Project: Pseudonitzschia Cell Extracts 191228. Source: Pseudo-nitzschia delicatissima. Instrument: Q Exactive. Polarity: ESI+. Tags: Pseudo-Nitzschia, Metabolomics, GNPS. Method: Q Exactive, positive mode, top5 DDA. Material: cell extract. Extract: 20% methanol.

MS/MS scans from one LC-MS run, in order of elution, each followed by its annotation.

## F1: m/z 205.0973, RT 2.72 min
188.0707 100 C11H10NO2+ (NH3 lost)
170.0601 4 C11H8NO+ (H2O + NH3 lost)
163.9402 4
159.0916 7 C10H11N2+ (CH2O2 lost)
146.0601 69 C9H8NO+ (C2H5NO lost)
144.0811 13 C10H10N+ (CH3NO2 lost)
132.0807 4 C9H10N+ (C2H3NO2 lost)
118.0654 7 C8H8N+ (C3H5NO2 lost)
-> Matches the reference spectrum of Tryptophan. Formula C11H12N2O2, ion [M+H]+, structure NC(Cc1c[nH]c2ccccc12)C(=O)O. The spectrum does not separate it from O=C(O)CNCc1c[nH]c2ccccc12. Belongs to Indoles and derivatives.

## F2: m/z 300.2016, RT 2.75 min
283.1752 59 C12H27O7+ (NH3 lost)
239.1485 4
195.1228 4 C8H19O5+ (piece *OCCOCCOCCOCCO)
177.1123 20
133.0861 61 C6H13O3+ (piece *CCOCCOCCO)
89.0603 100 C4H9O2+ (piece *CCOCCO)
87.0446 4 C4H7O2+
-> Best structure, with high confidence: Hexaethylene glycol, OCCOCCOCCOCCOCCOCCO (C12H26O7, [M+NH4]+). Likely class: Organooxygen compounds.
Structure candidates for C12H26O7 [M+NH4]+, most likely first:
- Hexaethylene glycol, OCCOCCOCCOCCOCCOCCO 0.95
- none of these 0.05

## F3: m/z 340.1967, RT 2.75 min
323.1700 100 C14H27O8+ (NH3 lost)
317.1030 3
313.1666 4
305.0004 8
288.9695 9
286.9886 13
279.1443 3
270.9576 19
268.9788 12
235.1178 3
217.1070 12
195.1234 4 C8H19O5+
177.1130 7 C8H17O4+
173.0809 65 C8H13O4+
155.0707 11 C8H11O3+
151.0970 5 C6H15O4+
133.0860 34 C6H13O3+
129.0548 27 C6H9O3+
111.0445 16 C6H7O2+
99.0445 25 C5H7O2+
89.0603 61 C4H9O2+
87.0446 12 C4H7O2+
83.0496 7 C5H7O+
-> Ion C14H30NO8+, likely [M+NH4]+ of C14H26O8; structure open.
Structure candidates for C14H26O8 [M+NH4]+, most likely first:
- OCCOCCOCCOCCOC1COC2C(O)COC12 0.44
- none of these 0.56

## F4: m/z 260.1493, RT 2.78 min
260.1492 100 precursor
219.0495 3
218.1390 39 C10H20NO4+ (C2H2O lost)
200.1295 2 C10H18NO3+ (C2H4O2 lost)
195.9591 5
190.9526 4
184.0973 2 C9H14NO3+ (C3H8O2 lost)
175.8533 2
172.9416 3
162.0757 2
144.0655 3 C6H10NO3+
142.0863 5 C7H12NO2+
136.9319 2
126.0549 4 C6H8NO2+
113.0671 2
113.0602 9 C6H9O2+
104.0708 2 C4H10NO2+
102.0555 43 C4H8NO2+
101.0602 49 C5H9O2+
99.0445 2
88.0761 3 C4H10NO+
84.0813 2 C5H10N+
84.0451 14 C4H6NO+
-> Ion formula C12H22NO5+; adduct and structure open.

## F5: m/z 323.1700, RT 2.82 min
261.1327 5
217.1080 5 C10H17O5+
199.0964 8
197.1650 5
187.0972 4 C9H15O4+
175.0972 3
173.0810 9 C8H13O4+
155.0703 21 C8H11O3+
151.0973 5 C6H15O4+
137.0594 5 C8H9O2+
133.0859 11 C6H13O3+
131.0706 21 C6H11O3+
129.1026 3
129.0547 13 C6H9O3+
125.0600 8 C7H9O2+
113.0599 4 C6H9O2+
111.0445 56 C6H7O2+
107.0708 8 C4H11O3+
99.0446 36 C5H7O2+
95.0495 5 C6H7O+
89.0603 37 C4H9O2+
87.0447 100 C4H7O2+
86.0969 4
85.0290 9 C4H5O2+
83.0497 18 C5H7O+
81.0342 7 C5H5O+
-> Ion formula C14H27O8+; adduct and structure open. Another ion of the same compound would help confirm this.

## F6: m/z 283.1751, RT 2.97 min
283.1756 11 precursor
177.1122 10 C8H17O4+ (piece *CCOCCOCCOCCO)
133.0861 50 C6H13O3+ (piece *CCOCCOCCO)
89.0603 100 C4H9O2+ (piece *CCOCCO)
-> C12H26O7, seen as [M+H]+. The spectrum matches Hexaethylene glycol, OCCOCCOCCOCCOCCOCCO (MSI level 2). Belongs to Organic oxygen compounds / Organooxygen compounds.

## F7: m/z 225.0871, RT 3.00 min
225.0871 33 precursor
207.0766 100 C10H11N2O3+ (H2O lost)
179.0818 11 C9H11N2O2+ (CH2O2 lost)
161.0713 4
133.0761 8 C8H9N2+ (C2H4O4 lost)
-> Ion C10H13N2O4+, likely [M+H]+ of C10H12N2O4; structure open.

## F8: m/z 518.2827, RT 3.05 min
371.2296 9
353.2164 3
318.1663 20 C13H24N3O6+
313.1652 4
300.1917 37 C14H26N3O4+
255.1712 8 C13H23N2O3+
219.0976 28 C8H15N2O5+
201.1235 80 C9H17N2O3+
173.1285 100 C8H17N2O2+
171.1129 27 C8H15N2O2+
148.0604 35 C5H10NO4+
143.1180 18 C7H15N2O+
130.0506 3
86.0969 19 C5H12N+
-> Ion C22H40N5O9+, likely [M+H]+ of C22H39N5O9; structure open. Likely class: Polypeptides.

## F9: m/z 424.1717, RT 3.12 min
424.1686 7 precursor
295.1291 6 C14H19N2O5+
277.1185 100 C14H17N2O4+
259.0917 54
241.0817 15 C10H13N2O5+
232.0982 5 C13H14NO3+
231.1130 50 C13H15N2O2+
213.0859 6
195.0774 4 C9H11N2O3+
186.0918 8 C12H12NO+
166.0863 80 C9H12NO2+
130.0501 37 C5H8NO3+
120.0811 62 C8H10N+
102.0554 88 C4H8NO2+
84.0450 60 C4H6NO+
-> Ion C19H26N3O8+, likely [M+H]+ of C19H25N3O8; structure open.
Structure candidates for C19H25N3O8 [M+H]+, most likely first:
- Glu-Glu-Phe, NC(CCC(=O)O)C(=O)NC(CCC(=O)O)C(=O)NC(Cc1ccccc1)C(=O)O 0.23
- Glu-Phe-Glu, NC(CCC(=O)O)C(=O)NC(Cc1ccccc1)C(=O)NC(CCC(=O)O)C(=O)O 0.06
- none of these 0.71

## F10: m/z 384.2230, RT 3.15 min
367.1965 100 C16H31O9+ (NH3 lost)
323.1707 4
261.1335 8
217.1070 16
199.0978 3
195.1229 4 C8H19O5+
177.1123 9 C8H17O4+
175.0973 3
173.0810 43 C8H13O4+
155.0704 22 C8H11O3+
151.0960 4 C6H15O4+
143.0710 3
137.0603 3
133.0862 41 C6H13O3+
131.0704 5 C6H11O3+
129.0550 14 C6H9O3+
125.0600 6 C7H9O2+
113.0605 3
111.0445 26 C6H7O2+
107.0706 4 C4H11O3+
99.0446 35 C5H7O2+
95.0500 3
89.0603 72 C4H9O2+
87.0447 31 C4H7O2+
83.0497 8 C5H7O+
81.0344 3
-> Ion C16H34NO9+, likely [M+NH4]+ of C16H30O9; structure open.
Structure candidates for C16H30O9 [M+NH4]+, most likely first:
- OCCOCCOCCOCCOCCOC1COC2C(O)COC12 (in silico) 0.17
- none of these 0.83

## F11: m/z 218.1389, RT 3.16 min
183.1018 100 C10H15O3+ (H2O + NH3 lost)
165.0912 26 C10H13O2+ (2 H2O + NH3 lost)
155.1068 13 C9H15O2+ (CH5NO2 lost)
141.0910 4 C8H13O2+ (C2H7NO2 lost)
137.0961 7 C9H13O+ (CH7NO3 lost)
127.0756 7 C7H11O2+ (C3H9NO2 lost)
125.0601 3
123.0807 6 C8H11O+ (C2H9NO3 lost)
99.0446 25 C5H7O2+
95.0863 3
-> Ion formula C10H20NO4+; adduct and structure open.

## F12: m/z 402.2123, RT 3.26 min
402.2125 59 precursor
228.1230 5 C11H18NO4+
202.1075 100 C9H16NO4+
162.0762 5 C6H12NO4+
145.0497 21 C6H9O4+
123.1171 24 C9H15+
84.0813 4 C5H10N+
81.0705 6 C6H9+
-> Ion formula C19H32NO8+; adduct and structure open.

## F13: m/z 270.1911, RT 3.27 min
253.1646 80 C11H25O6+ (NH3 lost)
247.0490 13
209.1386 4
179.0226 7
177.1124 11 C8H17O4+ (C3H11NO2 lost)
161.0126 4
147.1016 33 C7H15O3+ (piece *CCOCCOCCOC)
133.0861 49 C6H13O3+
103.0758 100 C5H11O2+ (piece *CCOCCOC)
100.9915 3
89.0603 71 C4H9O2+
-> Best structure, with high confidence: 2,5,8,11,14-Pentaoxahexadecan-16-ol, COCCOCCOCCOCCOCCO (C11H24O6, [M+NH4]+). Likely class: Organooxygen compounds.
Structure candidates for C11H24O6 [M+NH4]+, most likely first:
- 2,5,8,11,14-Pentaoxahexadecan-16-ol, COCCOCCOCCOCCOCCO 0.95
- none of these 0.05

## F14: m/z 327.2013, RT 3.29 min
327.2058 9 precursor
177.1122 13 C8H17O4+
133.0861 62 C6H13O3+
89.0603 100 C4H9O2+
-> Ion formula C14H31O8+; adduct and structure open. Likely class: Organooxygen compounds.

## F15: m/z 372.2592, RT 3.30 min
372.2594 17 precursor
327.2015 100 C14H31O8+ (C2H7N lost)
283.1754 7 C12H27O7+ (C4H11NO lost)
239.1491 7 C10H23O6+
221.1385 6
177.1123 28 C8H17O4+
133.0861 99 C6H13O3+
103.0395 5 C4H7O3+
89.0603 98 C4H9O2+
87.0447 5 C4H7O2+
-> Ion C16H38NO8+, likely [M+NH4]+ of C16H34O8; structure open.
Structure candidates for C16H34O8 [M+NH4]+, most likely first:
- CCOCCOCCOCCOCCOCCOCCOCCO 0.20
- none of these 0.80

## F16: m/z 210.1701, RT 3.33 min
193.1436 30 C9H21O4+ (NH3 lost)
175.1328 11 C9H19O3+ (H2O + NH3 lost)
174.1028 5
151.0392 3
117.0913 100 C6H13O2+ (C3H11NO2 lost)
99.0809 4
86.9645 4
86.9563 6
-> Ion C9H24NO4+, likely [M+NH4]+ of C9H20O4; structure open.
Structure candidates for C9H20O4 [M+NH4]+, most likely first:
- 3-[3-(3-hydroxypropoxy)propoxy]propan-1-ol, OCCCOCCCOCCCO 0.18
- none of these 0.82

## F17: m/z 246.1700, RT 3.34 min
246.1708 11 precursor
241.0035 6
223.0567 16
222.9921 6
211.1327 45 C12H19O3+ (H2O + NH3 lost)
211.0974 16
205.0452 8
193.1233 4 C12H17O2+ (2 H2O + NH3 lost)
193.0867 10
183.1017 25 C10H15O3+ (C2H9NO lost)
169.1225 21 C10H17O2+ (C2H7NO2 lost)
169.0857 4 C9H13O3+ (C3H11NO lost)
165.0906 13 C10H13O2+ (C2H11NO2 lost)
153.0910 94 C9H13O2+ (C3H11NO2 lost)
151.1118 15 C10H15O+ (C2H9NO3 lost)
151.0761 10 C9H11O2+ (C3H13NO2 lost)
135.0814 6 C9H11O+
133.1018 5 C10H13+
123.0812 10 C8H11O+
119.0860 5 C9H11+
109.0654 9 C7H9O+
101.0607 5 C5H9O2+
99.0446 40 C5H7O2+
95.0866 9 C7H11+
95.0496 100 C6H7O+
87.1005 7
86.0970 13
85.0293 12 C4H5O2+
-> Ion C12H24NO4+, likely [M+NH4]+ of C12H20O4; structure open.
Structure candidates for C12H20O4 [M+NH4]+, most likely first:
- CC(=O)CCC(=O)CCCCCCC(=O)O (in silico) 0.11
- none of these 0.89

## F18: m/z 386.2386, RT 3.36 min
386.2396 21 precursor
341.1810 86 C14H29O9+ (C2H7N lost)
323.1697 7
313.1855 8 C13H29O8+ (C3H7NO lost)
295.1757 11 C13H27O7+ (C3H9NO2 lost)
239.1488 5 C10H23O6+
235.1185 17
221.1382 5 C10H21O5+
209.1384 6 C9H21O5+
207.1226 15 C9H19O5+
191.0914 10 C8H15O5+
177.1125 20 C8H17O4+
175.0966 9 C8H15O4+
173.1288 4
173.0923 6
147.0655 20 C6H11O4+
136.0757 5
133.0861 77 C6H13O3+
131.0702 17 C6H11O3+
131.0339 5 C5H7O4+
121.0856 4 C5H13O3+
120.0812 4
107.0708 5 C4H11O3+
103.0757 6 C5H11O2+
103.0395 100 C4H7O3+
89.0603 71 C4H9O2+
87.0446 35 C4H7O2+
86.0970 5
-> Ion C16H36NO9+, likely [M+NH4]+ of C16H32O9; structure open.
Structure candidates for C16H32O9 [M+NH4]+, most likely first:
- CCOC(=O)COCCOCCOCCOCCOCCOCCO 0.14
- none of these 0.86

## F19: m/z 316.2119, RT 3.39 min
316.2112 67 precursor
198.1489 6 C11H20NO2+
128.1071 4
123.1171 24 C9H15+
115.0392 4
102.0918 100 C5H12NO+
100.0761 3
84.0814 4
81.0705 6 C6H9+
-> Ion C16H30NO5+, likely [M+H]+ of C16H29NO5; structure open. Likely class: Fatty Acyls.
Structure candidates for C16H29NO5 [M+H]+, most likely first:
- COC(=O)CCC(=O)OCCN1C(C)(C)CC(O)CC1(C)C 0.11
- CC1(C)CC(OC(=O)CCCC(=O)O)CC(C)(C)N1CCO (in silico) 0.03
- COC(=O)CCC(=O)OC1CC(C)(C)N(CCO)C(C)(C)C1 (in silico) 0.03
- none of these 0.83

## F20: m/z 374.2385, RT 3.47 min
307.1751 6 C14H27O7+ (CH9NO2 lost)
283.1742 3
269.1599 9 C11H25O7+
251.1482 12
239.1489 22 C10H23O6+
219.1231 10
207.1230 37
195.1227 18 C8H19O5+
177.1126 12 C8H17O4+
175.0968 18 C8H15O4+
165.1126 4 C7H17O4+
163.0968 10 C7H15O4+
151.0961 3
133.0861 53 C6H13O3+
131.0704 58 C6H11O3+
121.0863 20 C5H13O3+
113.0601 5 C6H9O2+
103.0757 12 C5H11O2+
103.0393 4 C4H7O3+
89.0603 75 C4H9O2+
87.0446 100 C4H7O2+
86.0971 6
-> Ion C15H36NO9+, likely [M+NH4]+ of C15H32O9; structure open.
Structure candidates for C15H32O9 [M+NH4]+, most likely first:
- OCCOCCOCCOCCOCCOCCOCC(O)CO 0.16
- none of these 0.84

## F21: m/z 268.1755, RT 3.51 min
268.1723 20
251.1487 25 C11H23O6+ (NH3 lost)
239.1484 9
229.0014 3
223.1540 3
210.0821 5
177.1121 27 C8H17O4+ (C3H9NO2 lost)
175.0965 41 C8H15O4+ (C3H11NO2 lost)
172.9773 3
165.1122 14 C7H17O4+
163.0962 7 C7H15O4+
150.0552 3
133.0860 41 C6H13O3+
131.0704 79 C6H11O3+
103.0757 19 C5H11O2+
89.0602 100 C4H9O2+
87.0446 85 C4H7O2+
-> Ion formula C11H26NO6+; adduct and structure open.

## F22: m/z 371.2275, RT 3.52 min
371.2263 5 precursor
177.1122 15 C8H17O4+ (piece *CCOCCOCCOCCO)
136.0760 5
133.0861 56 C6H13O3+ (piece *CCOCCOCCO)
89.0603 100 C4H9O2+ (piece *CCOCCO)
87.0446 4 C4H7O2+
-> Best structure, with high confidence: Octaethylene glycol, OCCOCCOCCOCCOCCOCCOCCOCCO (C16H34O9, [M+H]+). Likely class: Organooxygen compounds.
Structure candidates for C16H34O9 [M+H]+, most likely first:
- Octaethylene glycol, OCCOCCOCCOCCOCCOCCOCCOCCO 0.92
- none of these 0.08
